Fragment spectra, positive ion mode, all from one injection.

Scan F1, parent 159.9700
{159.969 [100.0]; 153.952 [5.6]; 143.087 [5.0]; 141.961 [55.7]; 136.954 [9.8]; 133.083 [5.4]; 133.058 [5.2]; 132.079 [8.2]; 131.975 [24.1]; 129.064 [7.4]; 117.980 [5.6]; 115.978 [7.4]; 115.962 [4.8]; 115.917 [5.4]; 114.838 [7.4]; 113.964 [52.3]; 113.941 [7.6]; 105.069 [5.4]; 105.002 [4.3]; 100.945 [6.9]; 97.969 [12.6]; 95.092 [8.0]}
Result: Ion formula C4H2NO4S+; adduct and structure open. Estimated probability 0.90. It comes off at 0.8 min.
Fragment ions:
- 159.969 C4H2NO4S+ (precursor)
- 141.961 C4NO3S+ loss of H2O
- 131.975 C3H2NO3S+ loss of CO
- 113.964 C3NO2S+ loss of CH2O2
- 97.969 C3NOS+ loss of CH2O3

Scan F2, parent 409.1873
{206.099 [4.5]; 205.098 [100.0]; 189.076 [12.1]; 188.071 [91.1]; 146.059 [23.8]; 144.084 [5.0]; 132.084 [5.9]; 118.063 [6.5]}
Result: Ion formula C22H25N4O4+; adduct and structure open. Class: Indoles and derivatives. Estimated probability 0.99. It comes off at 1.5 min.
Fragment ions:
- 205.098 C11H13N2O2+
- 188.071 C11H10NO2+
- 146.059 C9H8NO+

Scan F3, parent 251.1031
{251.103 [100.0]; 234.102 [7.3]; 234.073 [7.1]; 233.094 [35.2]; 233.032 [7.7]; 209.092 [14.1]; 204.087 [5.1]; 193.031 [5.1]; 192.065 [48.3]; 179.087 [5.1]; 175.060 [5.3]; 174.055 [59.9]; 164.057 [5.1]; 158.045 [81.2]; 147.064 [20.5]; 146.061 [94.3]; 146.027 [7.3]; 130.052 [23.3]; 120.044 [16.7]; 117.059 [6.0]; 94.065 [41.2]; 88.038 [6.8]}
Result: C12H14N2O4, [M+H]+: CC(=O)NC(CC(=O)c1ccccc1N)C(=O)O or an isomer (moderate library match). It comes off at 1.9 min.
Fragment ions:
- 251.103 C12H15N2O4+ (precursor)
- 209.092 C10H13N2O3+ loss of C2H2O
- 192.065 C10H10NO3+ loss of C2H5NO
- 174.055 C10H8NO2+ loss of C2H7NO2
- 158.045 C6H8NO4+ loss of C6H7N
- 146.061 C9H8NO+
- 130.052 C8H6N2+•
- 120.044 C7H6NO+
- 94.065 C6H8N+

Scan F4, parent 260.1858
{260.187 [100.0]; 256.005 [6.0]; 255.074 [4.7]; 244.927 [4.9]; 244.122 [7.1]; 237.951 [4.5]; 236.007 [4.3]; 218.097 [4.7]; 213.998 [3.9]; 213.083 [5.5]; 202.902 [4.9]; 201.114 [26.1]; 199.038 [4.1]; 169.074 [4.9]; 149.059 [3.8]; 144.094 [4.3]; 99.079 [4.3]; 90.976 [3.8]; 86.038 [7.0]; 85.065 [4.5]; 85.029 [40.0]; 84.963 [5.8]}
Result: Ion formula C13H26NO4+; adduct and structure open. Estimated probability 0.95. It comes off at 2.0 min.
Fragment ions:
- 260.187 C13H26NO4+ (precursor)
- 201.114 C10H17O4+ loss of C3H9N
- 144.094 C11H12+•
- 85.065 C5H9O+
- 85.029 C4H5O2+

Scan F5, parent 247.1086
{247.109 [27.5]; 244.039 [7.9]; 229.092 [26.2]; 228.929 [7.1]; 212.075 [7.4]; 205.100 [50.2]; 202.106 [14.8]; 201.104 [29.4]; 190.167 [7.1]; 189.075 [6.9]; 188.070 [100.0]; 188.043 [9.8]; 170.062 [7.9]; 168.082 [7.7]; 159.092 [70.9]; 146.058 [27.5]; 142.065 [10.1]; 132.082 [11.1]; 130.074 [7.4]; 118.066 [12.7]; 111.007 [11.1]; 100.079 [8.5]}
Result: Ion formula C13H15N2O3+; adduct and structure open. Another ion of the same compound would help confirm this. Estimated probability 0.95. It comes off at 2.0 min.
Fragment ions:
- 247.109 C13H15N2O3+ (precursor)
- 188.070 C11H10NO2+ loss of C2H5NO
- 168.082 C12H10N+ loss of CH5NO3
- 159.092 C10H11N2+ loss of C3H4O3
- 142.065 C10H8N+
- 132.082 C9H10N+
- 118.066 C8H8N+
- 111.007 C5H3O3+

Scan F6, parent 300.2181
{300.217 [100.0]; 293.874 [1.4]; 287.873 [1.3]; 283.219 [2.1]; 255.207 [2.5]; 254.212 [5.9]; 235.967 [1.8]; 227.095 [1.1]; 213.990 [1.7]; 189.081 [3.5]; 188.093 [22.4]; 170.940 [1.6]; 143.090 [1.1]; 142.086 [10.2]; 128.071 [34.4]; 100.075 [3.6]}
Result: C16H30NO4+; most likely C16H29NO4 as [M+H]+. No structure assigned. Class: Carboxylic acids and derivatives. Estimated probability 0.96. It comes off at 2.6 min.
Fragment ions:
- 300.217 C16H30NO4+ (precursor)
- 254.212 C15H28NO2+ loss of CH2O2
- 188.093 C8H14NO4+
- 142.086 C7H12NO2+
- 128.071 C6H10NO2+
- 100.075 C5H10NO+
Structure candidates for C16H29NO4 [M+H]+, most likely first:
- 0.22 4-(2-ethylhexoxy)-4-oxo-2-pyrrolidin-1-ylbutanoic acid, CCCCC(CC)COC(=O)CC(C(=O)O)N1CCCC1
- 0.08 CCCCC(CC)COC(=O)CCN1CCCC1C(=O)O (in silico)
- 0.70 other

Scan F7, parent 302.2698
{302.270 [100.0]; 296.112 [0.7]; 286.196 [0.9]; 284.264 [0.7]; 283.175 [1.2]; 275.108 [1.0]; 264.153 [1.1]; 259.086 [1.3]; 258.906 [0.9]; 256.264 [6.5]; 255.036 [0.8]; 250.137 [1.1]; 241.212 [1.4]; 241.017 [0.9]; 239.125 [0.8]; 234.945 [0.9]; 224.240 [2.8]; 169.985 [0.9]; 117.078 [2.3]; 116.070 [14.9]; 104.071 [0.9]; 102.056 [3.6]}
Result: Ion formula C17H36NO3+; adduct and structure open. Estimated probability 0.97. It comes off at 3.2 min.
Fragment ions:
- 302.270 C17H36NO3+ (precursor)
- 256.264 C16H34NO+ loss of CH2O2
- 116.070 C5H10NO2+
- 104.071 C4H10NO2+
- 102.056 C4H8NO2+

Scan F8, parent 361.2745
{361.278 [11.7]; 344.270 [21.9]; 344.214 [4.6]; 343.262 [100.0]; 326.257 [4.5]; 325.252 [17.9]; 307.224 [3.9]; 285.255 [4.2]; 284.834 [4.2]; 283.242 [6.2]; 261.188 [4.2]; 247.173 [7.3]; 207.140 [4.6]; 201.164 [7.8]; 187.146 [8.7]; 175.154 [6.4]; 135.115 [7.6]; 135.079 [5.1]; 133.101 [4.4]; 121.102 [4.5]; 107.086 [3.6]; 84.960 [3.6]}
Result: Ion formula C23H37O3+; adduct and structure open. Estimated probability 1.00. It comes off at 3.2 min.
Fragment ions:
- 361.278 C23H37O3+ (precursor)
- 344.270 C23H36O2+•
- 343.262 C23H35O2+ loss of H2O
- 325.252 C23H33O+ loss of 2 H2O
- 283.242 C21H31+ loss of C2H6O3
- 207.140 C13H19O2+
- 201.164 C15H21+
- 133.101 C10H13+
- 121.102 C9H13+

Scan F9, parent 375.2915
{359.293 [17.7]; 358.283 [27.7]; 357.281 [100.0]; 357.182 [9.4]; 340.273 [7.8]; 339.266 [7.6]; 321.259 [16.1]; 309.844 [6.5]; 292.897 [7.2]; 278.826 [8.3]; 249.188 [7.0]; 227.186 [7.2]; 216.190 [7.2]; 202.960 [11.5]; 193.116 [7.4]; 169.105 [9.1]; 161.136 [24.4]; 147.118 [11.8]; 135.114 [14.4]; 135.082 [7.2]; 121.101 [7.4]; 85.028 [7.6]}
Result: Ion formula C24H39O3+; adduct and structure open. Class: Steroids and steroid derivatives. Estimated probability 0.91. It comes off at 3.5 min.
Fragment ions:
- 357.281 C24H37O2+ loss of H2O
- 339.266 C24H35O+ loss of 2 H2O
- 321.259 C24H33+ loss of 3 H2O
- 147.118 C11H15+
- 135.082 C9H11O+
- 121.101 C9H13+
- 85.028 C4H5O2+

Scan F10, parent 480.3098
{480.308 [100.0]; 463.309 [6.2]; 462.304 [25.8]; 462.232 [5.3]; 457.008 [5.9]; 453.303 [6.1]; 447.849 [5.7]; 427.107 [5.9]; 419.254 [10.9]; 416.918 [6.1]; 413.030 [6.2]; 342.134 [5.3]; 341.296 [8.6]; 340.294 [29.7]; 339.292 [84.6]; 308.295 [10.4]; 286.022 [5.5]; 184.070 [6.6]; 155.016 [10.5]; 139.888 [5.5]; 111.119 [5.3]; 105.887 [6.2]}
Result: Ion formula C23H47NO7P+; adduct and structure open. Class: Glycerophospholipids. Estimated probability 0.99. It comes off at 4.3 min.
Fragment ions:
- 480.308 C23H47NO7P+ (precursor)
- 419.254 C21H40O6P+ loss of C2H7NO
- 339.292 C21H39O3+
- 308.295 C20H38NO+

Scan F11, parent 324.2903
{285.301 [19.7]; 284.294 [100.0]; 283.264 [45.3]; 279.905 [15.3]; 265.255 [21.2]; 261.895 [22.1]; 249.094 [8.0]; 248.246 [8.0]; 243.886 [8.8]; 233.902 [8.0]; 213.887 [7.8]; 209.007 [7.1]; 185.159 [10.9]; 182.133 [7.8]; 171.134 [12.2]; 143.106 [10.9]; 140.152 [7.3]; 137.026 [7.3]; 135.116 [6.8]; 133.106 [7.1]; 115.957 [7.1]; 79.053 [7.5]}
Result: Ion formula C20H38NO2+; adduct and structure open. Estimated probability 0.97. It comes off at 7.6 min.
Fragment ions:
- 283.264 C18H35O2+ loss of C2H3N
- 265.255 C18H33O+ loss of C2H5NO
- 143.106 C8H15O2+

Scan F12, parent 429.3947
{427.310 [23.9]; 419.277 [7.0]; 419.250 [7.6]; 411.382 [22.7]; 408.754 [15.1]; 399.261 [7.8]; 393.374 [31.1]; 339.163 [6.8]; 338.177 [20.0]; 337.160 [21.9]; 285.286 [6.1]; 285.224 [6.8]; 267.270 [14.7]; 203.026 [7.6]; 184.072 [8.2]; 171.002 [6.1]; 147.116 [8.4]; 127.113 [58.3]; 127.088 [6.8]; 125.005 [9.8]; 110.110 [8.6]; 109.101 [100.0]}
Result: Ion formula C26H53O4+; adduct and structure open. Estimated probability 0.95. It comes off at 9.2 min.
Fragment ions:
- 411.382 C26H51O3+ loss of H2O
- 393.374 C26H49O2+ loss of 2 H2O
- 267.270 C18H35O+
- 127.113 C8H15O+
- 109.101 C8H13+

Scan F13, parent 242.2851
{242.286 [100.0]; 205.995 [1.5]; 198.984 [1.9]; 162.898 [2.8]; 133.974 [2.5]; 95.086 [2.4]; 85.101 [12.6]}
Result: Ion formula C16H36N+; adduct and structure open. Class: Organonitrogen compounds. Estimated probability 1.00. It comes off at 11.0 min.
Fragment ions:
- 242.286 C16H36N+ (precursor)
- 85.101 C6H13+

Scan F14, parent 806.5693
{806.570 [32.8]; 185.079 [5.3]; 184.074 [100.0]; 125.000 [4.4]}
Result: [M+H]+ of PC 38:6, C46H80NO8P. Estimated probability 0.95. It comes off at 14.6 min.
Fragment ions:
- 806.570 C46H81NO8P+ (precursor)
- 184.074 C5H15NO4P+
- 125.000 C2H6O4P+

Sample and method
Organism or sample type: Mus musculus
Acquired on: maXis
Study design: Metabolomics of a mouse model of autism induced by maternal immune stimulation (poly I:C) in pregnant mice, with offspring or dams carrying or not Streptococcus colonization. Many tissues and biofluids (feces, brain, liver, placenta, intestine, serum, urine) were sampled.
Treatment: poly I:C, Streptococcus
Material: serum
Project: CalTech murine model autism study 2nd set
